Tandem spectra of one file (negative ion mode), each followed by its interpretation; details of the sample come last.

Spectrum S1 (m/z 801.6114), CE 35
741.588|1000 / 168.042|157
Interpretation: C44H86N2O8P-; most likely C43H85N2O6P as [M+HCOO]-. No structure assigned. Confidence 0.99. Retention time: 7.5 min.
Peaks:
  168.042 = C4H11NO4P-
  741.588 = C42H82N2O6P- loss of C2H4O2

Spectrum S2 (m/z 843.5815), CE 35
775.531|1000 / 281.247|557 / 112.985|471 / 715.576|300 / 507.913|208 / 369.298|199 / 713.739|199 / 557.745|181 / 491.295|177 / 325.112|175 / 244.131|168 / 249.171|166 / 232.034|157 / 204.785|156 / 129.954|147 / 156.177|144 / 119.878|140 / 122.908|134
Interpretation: The ion is C43H85N2NaO10P-. This ion alone may not settle the call. Confidence 0.96. Retention time: 7.6 min.
Peaks:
  112.985 = C2H2NaO4-
  232.034 = C6H12NNaO5P-

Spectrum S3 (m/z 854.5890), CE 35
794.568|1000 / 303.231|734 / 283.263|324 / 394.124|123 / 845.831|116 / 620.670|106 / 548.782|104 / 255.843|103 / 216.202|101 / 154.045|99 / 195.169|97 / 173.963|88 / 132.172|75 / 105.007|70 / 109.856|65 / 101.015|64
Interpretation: phosphatidylcholine; PC 18:0_20:4; C46H84NO8P; [M+HCOO]-. Retention time: 7.6 min.
Peaks:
  283.263 = C18H35O2-
  303.231 = C20H31O2-
  794.568 = C45H81NO8P- loss of C2H4O2

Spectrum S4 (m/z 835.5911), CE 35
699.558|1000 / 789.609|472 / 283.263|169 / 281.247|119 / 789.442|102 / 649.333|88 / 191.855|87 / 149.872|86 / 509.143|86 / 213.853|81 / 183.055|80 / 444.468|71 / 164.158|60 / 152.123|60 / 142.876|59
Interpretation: No annotation. Retention time: 7.5 min.

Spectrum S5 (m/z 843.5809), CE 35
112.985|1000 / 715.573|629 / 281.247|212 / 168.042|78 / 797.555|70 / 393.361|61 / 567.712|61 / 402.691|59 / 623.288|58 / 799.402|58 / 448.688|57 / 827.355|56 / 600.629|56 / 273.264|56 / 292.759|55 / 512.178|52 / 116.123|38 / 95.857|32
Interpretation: The ion is C43H85N2NaO10P-. This ion alone may not settle the call. Confidence 0.94. Retention time: 7.5 min.
Peaks:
  112.985 = C2H2NaO4-

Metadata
Organism or sample type: Homo sapiens
MS platform: Obitrap ID-X Tribrid
Run details: method: HILIC, negative ESI, metabolomics; time: 872 days post-mortem; clinical group: deceased body donor; material: tibial bone; decomposition stage: Skeletonised
Project: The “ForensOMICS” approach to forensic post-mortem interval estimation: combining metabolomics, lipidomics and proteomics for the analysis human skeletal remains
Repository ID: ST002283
